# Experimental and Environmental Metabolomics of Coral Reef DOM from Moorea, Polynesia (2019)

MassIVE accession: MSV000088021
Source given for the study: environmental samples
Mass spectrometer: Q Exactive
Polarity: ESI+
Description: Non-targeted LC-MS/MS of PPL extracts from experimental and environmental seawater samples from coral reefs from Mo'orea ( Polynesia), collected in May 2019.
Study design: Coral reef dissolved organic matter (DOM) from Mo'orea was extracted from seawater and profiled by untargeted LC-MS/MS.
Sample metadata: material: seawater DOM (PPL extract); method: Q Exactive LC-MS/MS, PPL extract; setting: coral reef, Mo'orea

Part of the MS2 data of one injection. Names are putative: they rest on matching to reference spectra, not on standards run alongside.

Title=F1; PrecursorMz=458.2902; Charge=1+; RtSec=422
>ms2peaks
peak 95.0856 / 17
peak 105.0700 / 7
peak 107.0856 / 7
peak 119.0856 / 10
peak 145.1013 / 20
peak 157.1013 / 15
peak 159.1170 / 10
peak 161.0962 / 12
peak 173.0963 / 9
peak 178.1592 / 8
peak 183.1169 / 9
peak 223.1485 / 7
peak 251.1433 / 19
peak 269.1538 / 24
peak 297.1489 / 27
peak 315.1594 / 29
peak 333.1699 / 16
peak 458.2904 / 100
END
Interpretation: Fragment formulas: 315.1594 C19H23O4+, 297.1489 C19H21O3+. Ion formula C27H40NO5+; adduct and structure open. Estimated probability 0.97.

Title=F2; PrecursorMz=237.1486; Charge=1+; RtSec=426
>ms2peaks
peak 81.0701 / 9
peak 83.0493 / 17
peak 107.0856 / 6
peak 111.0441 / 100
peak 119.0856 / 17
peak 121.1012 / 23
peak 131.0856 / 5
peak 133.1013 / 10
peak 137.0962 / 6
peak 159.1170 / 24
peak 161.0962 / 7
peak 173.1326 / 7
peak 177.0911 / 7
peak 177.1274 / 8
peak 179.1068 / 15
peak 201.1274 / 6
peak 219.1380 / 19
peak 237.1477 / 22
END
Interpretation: Fragment formulas: 159.1170 C12H15+, 121.1012 C9H13+, 111.0441 C6H7O2+. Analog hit: 7-methylidene-10-oxo-4-propan-2-ylundec-5-enoic acid | C=C(C=CC(CCC(=O)O)C(C)C)CCC(C)=O | [M+H]+ | delta -16.0313 | -CH4. (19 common, 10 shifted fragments) Ion C14H21O3+, neutral C14H20O3. The scaffold is a hypothesis.

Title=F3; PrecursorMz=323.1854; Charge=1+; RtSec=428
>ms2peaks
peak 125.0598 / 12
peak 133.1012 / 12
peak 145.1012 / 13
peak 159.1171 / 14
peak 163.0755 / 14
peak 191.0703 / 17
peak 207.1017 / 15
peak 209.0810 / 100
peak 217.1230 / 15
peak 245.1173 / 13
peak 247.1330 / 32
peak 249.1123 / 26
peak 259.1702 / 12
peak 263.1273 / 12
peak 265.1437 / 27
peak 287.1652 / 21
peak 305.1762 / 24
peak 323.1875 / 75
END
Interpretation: Fragments: 305.1762 C18H25O4+, 287.1652 C18H23O3+, 265.1437 C15H21O4+, 249.1123 C14H17O4+, 247.1330 C15H19O3+, 209.0810 C11H13O4+. Ion formula C18H27O5+; adduct and structure open. Estimated probability 1.00.

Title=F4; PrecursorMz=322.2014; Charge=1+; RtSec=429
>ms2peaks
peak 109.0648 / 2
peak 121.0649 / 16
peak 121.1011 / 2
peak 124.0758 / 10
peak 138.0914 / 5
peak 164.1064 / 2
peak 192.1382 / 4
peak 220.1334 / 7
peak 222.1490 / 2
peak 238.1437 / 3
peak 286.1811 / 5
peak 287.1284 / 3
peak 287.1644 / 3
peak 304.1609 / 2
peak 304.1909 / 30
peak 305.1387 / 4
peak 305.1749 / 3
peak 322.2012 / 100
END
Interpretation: Fragments: 304.1909 C18H26NO3+, 220.1334 C13H18NO2+, 124.0758 C7H10NO+, 121.0649 C8H9O+. Ion formula C18H28NO4+; adduct and structure open. Estimated probability 1.00.

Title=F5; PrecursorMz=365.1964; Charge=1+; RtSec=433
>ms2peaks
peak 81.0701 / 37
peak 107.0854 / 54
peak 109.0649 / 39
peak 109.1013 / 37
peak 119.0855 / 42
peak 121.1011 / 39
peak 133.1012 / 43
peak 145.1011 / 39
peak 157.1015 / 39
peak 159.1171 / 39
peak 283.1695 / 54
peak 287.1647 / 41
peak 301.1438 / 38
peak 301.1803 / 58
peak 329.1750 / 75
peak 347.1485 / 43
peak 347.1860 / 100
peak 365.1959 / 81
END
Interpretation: Fragments: 347.1860 C20H27O5+, 329.1750 C20H25O4+, 301.1803 C19H25O3+. Likely formula C20H28O6 ([M+H]+, ion C20H29O6+). Estimated probability 0.92.

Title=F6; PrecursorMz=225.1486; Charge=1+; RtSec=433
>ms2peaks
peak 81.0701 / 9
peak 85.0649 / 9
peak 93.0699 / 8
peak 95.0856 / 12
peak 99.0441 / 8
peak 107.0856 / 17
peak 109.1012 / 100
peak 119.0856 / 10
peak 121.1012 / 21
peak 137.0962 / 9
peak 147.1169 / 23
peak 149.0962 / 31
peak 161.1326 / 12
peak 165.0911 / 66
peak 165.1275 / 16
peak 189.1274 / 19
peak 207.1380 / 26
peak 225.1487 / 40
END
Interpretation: Peaks explained: 207.1380 C13H19O2+, 165.0911 C10H13O2+, 149.0962 C10H13O+, 109.1012 C8H13+. Level 3: related to the [M+H]+ ion of 7-methylidene-10-oxo-4-propan-2-ylundec-5-enoic acid, C=C(C=CC(CCC(=O)O)C(C)C)CCC(C)=O, with -C2H4 (-28.0313 Da). (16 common, 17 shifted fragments) Likely C13H20O3, observed as [M+H]+. Treat the relationship as a lead only.

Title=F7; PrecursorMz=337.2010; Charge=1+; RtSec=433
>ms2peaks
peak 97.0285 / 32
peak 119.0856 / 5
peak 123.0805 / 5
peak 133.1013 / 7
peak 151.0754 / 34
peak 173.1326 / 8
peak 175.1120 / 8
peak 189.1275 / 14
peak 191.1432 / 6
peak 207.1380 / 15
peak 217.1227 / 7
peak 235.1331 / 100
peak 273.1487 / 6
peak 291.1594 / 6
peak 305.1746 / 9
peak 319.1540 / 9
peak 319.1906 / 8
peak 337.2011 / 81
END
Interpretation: Assigned ions: 305.1746 C18H25O4+, 235.1331 C14H19O3+, 207.1380 C13H19O2+, 189.1275 C13H17O+, 151.0754 C9H11O2+, 97.0285 C5H5O2+. Ion formula C19H29O5+; adduct and structure open. Estimated probability 1.00.

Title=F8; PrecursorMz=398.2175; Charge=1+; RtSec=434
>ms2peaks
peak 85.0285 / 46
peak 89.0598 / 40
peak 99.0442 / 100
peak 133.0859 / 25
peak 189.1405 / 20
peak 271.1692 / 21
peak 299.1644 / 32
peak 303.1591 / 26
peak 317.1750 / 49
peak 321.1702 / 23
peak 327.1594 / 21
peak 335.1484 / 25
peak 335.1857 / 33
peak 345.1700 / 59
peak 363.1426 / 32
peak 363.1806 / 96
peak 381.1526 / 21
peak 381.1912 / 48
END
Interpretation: Assigned ions: 363.1806 C20H27O6+, 345.1700 C20H25O5+, 317.1750 C19H25O4+, 99.0442 C5H7O2+. Likely formula C20H28O7 ([M+NH4]+, ion C20H32NO7+). Estimated probability 0.95.

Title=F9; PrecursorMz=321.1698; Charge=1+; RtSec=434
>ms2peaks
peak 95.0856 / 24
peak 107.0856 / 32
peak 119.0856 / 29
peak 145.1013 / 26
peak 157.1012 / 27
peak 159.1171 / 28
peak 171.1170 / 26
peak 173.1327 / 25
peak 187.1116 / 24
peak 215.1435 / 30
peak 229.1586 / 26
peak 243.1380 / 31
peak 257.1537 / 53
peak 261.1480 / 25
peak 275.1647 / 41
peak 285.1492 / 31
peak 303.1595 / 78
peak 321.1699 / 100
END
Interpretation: Fragments: 303.1595 C18H23O4+, 257.1537 C17H21O2+. Ion formula C18H25O5+; adduct and structure open. Estimated probability 1.00.

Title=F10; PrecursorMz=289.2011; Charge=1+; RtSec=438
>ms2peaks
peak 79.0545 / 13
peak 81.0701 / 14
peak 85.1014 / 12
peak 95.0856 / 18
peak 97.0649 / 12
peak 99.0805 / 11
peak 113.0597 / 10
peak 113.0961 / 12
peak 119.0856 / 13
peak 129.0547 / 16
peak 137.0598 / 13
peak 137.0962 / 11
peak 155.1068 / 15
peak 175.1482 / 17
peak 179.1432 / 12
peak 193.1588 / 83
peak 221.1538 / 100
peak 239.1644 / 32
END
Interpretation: Main product ions: 239.1644 C14H23O3+, 221.1538 C14H21O2+, 193.1588 C13H21O+, 95.0856 C7H11+. Likely formula C15H28O5 ([M+H]+, ion C15H29O5+). Estimated probability 1.00.

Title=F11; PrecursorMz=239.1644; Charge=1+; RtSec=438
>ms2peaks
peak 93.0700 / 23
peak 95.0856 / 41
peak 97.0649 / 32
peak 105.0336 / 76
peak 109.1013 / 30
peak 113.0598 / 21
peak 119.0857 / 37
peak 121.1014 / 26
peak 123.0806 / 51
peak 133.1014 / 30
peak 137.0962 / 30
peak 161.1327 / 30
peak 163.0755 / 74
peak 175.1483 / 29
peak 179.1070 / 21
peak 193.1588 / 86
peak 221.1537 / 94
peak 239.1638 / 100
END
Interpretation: Peaks explained: 221.1537 C14H21O2+, 193.1588 C13H21O+, 123.0806 C8H11O+, 105.0336 C7H5O+. Ion formula C14H23O3+; adduct and structure open. Estimated probability 1.00.

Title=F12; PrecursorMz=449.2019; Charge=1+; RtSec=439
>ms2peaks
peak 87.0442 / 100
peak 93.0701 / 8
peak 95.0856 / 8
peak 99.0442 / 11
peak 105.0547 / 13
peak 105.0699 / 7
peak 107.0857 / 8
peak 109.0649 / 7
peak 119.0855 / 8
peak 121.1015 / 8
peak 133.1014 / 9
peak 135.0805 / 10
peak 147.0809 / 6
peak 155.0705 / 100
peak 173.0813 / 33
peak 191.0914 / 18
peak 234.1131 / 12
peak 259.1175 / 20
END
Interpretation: Fragments: 173.0813 C8H13O4+, 155.0705 C8H11O3+, 87.0442 C4H7O2+. Ion formula C20H33O11+; adduct and structure open. Class: Carboxylic acids and derivatives. Estimated probability 1.00.

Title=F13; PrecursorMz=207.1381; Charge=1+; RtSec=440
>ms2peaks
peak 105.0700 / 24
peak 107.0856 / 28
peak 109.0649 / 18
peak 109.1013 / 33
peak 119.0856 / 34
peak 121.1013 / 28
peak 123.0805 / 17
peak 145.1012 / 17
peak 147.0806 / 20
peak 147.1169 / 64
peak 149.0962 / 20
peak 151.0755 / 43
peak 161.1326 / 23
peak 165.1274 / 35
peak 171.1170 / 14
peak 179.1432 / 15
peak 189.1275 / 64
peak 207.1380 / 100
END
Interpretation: Fragment formulas: 189.1275 C13H17O+, 151.0755 C9H11O2+, 147.1169 C11H15+. Ion formula C13H19O2+; adduct and structure open. May be an in-source fragment. Estimated probability 1.00.

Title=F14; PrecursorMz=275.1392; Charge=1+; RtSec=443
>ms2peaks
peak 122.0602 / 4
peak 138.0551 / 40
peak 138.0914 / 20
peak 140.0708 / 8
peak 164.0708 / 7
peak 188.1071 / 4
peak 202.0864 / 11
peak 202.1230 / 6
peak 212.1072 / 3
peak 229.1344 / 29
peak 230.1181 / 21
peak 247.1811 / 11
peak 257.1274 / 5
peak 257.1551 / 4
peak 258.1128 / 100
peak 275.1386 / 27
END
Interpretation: Peaks explained: 258.1128 C15H16NO3+, 138.0551 C7H8NO2+. Likely formula C15H18N2O3 ([M+H]+, ion C15H19N2O3+). Estimated probability 0.83.

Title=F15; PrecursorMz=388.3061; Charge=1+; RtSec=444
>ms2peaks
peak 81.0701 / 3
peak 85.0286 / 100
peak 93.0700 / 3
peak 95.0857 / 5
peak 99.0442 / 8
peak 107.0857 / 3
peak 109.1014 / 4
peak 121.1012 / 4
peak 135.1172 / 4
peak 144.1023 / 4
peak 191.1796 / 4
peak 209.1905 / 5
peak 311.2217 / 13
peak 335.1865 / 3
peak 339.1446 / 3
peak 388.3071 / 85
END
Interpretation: Fragments are those of a acylcarnitine. Mass fits CAR 14:0;O, C21H41NO5, as [M+H]+. The places of the oxygens and of any double bond are not determined.

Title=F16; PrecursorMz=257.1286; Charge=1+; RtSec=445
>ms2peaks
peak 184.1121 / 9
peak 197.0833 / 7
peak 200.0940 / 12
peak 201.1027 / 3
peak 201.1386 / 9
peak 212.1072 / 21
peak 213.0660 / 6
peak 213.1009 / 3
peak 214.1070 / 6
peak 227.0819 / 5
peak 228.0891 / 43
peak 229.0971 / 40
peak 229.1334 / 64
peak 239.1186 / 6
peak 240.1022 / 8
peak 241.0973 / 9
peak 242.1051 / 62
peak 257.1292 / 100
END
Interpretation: Fragments: 241.0973 C14H13N2O2+, 229.1334 C14H17N2O+, 229.0971 C13H13N2O2+, 212.1072 C14H14NO+, 201.1386 C13H17N2+, 184.1121 C13H14N+. Ion formula C15H17N2O2+; adduct and structure open. Estimated probability 1.00.

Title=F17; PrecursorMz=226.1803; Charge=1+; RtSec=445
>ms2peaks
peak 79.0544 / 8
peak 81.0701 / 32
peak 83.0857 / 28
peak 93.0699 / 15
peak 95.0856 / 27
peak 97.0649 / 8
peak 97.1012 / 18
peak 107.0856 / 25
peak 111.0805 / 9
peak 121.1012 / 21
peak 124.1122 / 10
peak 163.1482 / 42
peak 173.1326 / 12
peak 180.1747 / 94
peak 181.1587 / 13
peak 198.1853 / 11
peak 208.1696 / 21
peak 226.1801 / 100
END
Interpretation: Fragment formulas: 180.1747 C12H22N+, 163.1482 C12H19+, 107.0856 C8H11+, 95.0856 C7H11+, 83.0857 C6H11+, 81.0701 C6H9+. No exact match. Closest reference: Brassylic acid, O=C(O)CCCCCCCCCCCC(=O)O ([M+H-H2O]+ 227.1642), shifted by -0.9840 (+HN -O). (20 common, 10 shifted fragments) Ion formula C13H24NO2+. Reads as O replaced by NH (such as acid to amide). The scaffold is a hypothesis.

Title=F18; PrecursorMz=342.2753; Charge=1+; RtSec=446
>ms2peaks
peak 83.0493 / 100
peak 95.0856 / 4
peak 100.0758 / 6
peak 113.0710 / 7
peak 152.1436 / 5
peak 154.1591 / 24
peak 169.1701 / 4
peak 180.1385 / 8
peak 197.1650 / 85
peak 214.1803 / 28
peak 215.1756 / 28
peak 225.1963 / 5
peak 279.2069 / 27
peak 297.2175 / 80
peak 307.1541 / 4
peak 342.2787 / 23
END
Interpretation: Tentative composition C18H36N3O3+. Estimated probability 0.65.

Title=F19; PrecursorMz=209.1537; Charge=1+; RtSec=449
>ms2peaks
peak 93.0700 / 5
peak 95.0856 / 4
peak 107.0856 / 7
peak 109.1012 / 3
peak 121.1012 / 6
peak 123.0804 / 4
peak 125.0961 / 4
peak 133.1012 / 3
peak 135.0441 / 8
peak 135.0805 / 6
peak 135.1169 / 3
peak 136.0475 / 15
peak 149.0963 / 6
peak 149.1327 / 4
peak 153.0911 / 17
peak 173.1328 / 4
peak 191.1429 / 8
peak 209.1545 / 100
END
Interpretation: Fragments: 191.1429 C13H19O+, 153.0911 C9H13O2+. Ion formula C13H21O2+; adduct and structure open. Estimated probability 1.00.

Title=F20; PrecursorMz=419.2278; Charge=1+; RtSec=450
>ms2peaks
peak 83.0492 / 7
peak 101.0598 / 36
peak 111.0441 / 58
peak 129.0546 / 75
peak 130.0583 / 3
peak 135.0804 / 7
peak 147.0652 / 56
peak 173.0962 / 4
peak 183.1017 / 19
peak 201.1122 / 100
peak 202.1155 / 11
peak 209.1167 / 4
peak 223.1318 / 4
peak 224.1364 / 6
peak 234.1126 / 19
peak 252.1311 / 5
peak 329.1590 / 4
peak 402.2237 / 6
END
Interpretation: Fragment formulas: 201.1122 C10H17O4+, 129.0546 C6H9O3+, 111.0441 C6H7O2+. Tentative: (AA-BD)2 linear (C20H34O9, [M+H]+), O=C(O)CCCCC(=O)OCCCCOC(=O)CCCCC(=O)OCCCCO, or a close isomer.

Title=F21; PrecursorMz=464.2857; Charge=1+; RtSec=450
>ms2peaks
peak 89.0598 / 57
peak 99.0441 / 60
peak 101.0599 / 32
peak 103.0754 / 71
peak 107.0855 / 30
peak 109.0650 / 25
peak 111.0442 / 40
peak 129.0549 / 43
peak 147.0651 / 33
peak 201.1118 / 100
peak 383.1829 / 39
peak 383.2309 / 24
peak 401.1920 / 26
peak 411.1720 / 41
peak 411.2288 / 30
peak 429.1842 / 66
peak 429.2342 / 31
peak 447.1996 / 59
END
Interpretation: Assigned ions: 201.1118 C10H17O4+, 129.0549 C6H9O3+, 111.0442 C6H7O2+, 103.0754 C5H11O2+, 99.0441 C5H7O2+, 89.0598 C4H9O2+. Ion formula C22H42NO9+; adduct and structure open. Estimated probability 0.97.

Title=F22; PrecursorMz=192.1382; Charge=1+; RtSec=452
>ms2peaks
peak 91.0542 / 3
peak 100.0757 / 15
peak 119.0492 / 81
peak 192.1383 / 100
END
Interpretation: [M+H]+ of C12H17NO: DEET, CCN(CC)C(=O)c1cccc(C)c1. Class: Benzene and substituted derivatives. Estimated probability 0.94.
Ranked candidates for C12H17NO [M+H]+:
- DEET, CCN(CC)C(=O)c1cccc(C)c1, p=94%
- not listed, p=6%

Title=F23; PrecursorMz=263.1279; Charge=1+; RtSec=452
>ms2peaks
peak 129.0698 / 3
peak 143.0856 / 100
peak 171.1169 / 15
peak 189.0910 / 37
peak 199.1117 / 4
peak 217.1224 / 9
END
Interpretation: Peaks explained: 189.0910 C12H13O2+, 171.1169 C13H15+, 143.0856 C11H11+. Ion formula C15H19O4+; adduct and structure open. Estimated probability 1.00.

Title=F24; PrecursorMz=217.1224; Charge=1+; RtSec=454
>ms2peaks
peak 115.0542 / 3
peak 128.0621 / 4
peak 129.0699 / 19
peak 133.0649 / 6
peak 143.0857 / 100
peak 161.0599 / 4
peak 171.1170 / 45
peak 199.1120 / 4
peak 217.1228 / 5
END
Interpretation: Peaks explained: 171.1170 C13H15+, 143.0857 C11H11+, 133.0649 C9H9O+, 129.0699 C10H9+. Ion formula C14H17O2+; adduct and structure open. Estimated probability 1.00.

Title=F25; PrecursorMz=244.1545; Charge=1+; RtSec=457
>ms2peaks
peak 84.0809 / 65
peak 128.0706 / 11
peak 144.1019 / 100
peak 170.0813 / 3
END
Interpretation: Fragment formulas: 144.1019 C7H14NO2+, 128.0706 C6H10NO2+, 84.0809 C5H10N+. Ion formula C12H22NO4+; adduct and structure open. Class: Piperidines. Estimated probability 1.00.

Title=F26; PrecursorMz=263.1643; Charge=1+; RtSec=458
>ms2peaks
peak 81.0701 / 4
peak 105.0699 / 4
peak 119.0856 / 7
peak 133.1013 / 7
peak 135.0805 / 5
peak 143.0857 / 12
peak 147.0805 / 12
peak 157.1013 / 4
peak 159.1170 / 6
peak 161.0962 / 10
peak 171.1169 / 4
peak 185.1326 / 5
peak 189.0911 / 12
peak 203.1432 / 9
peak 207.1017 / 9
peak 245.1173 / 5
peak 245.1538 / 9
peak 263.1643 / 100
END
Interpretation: Peaks explained: 147.0805 C10H11O+, 143.0857 C11H11+. Ion formula C16H23O3+; adduct and structure open. Estimated probability 1.00.

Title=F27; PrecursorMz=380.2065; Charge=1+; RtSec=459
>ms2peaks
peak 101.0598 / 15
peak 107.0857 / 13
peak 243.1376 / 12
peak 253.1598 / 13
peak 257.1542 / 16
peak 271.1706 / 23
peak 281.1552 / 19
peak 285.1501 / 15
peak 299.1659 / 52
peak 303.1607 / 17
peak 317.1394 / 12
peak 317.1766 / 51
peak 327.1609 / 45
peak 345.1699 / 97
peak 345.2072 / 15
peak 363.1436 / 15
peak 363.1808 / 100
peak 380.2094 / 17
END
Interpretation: Assigned ions: 363.1808 C20H27O6+, 345.1699 C20H25O5+. Likely formula C20H26O6 ([M+NH4]+, ion C20H30NO6+). Estimated probability 0.97.

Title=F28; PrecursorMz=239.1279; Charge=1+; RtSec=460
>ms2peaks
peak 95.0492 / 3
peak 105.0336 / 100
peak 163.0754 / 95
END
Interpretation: Fragments: 163.0754 C10H11O2+, 105.0336 C7H5O+. Likely formula C13H18O4 ([M+H]+, ion C13H19O4+). Class: Benzene and substituted derivatives. Estimated probability 0.98.

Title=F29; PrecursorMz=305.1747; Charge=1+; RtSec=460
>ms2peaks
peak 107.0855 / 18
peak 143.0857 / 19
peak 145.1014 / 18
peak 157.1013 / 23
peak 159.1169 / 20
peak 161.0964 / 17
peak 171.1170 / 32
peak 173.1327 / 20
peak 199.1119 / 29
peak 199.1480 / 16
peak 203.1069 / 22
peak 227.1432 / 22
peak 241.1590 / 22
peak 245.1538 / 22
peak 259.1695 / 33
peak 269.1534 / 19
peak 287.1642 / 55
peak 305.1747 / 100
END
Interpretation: Fragments: 287.1642 C18H23O3+, 259.1695 C17H23O2+, 203.1069 C13H15O2+, 199.1119 C14H15O+, 171.1170 C13H15+, 157.1013 C12H13+. Ion formula C18H25O4+; adduct and structure open. Estimated probability 1.00.
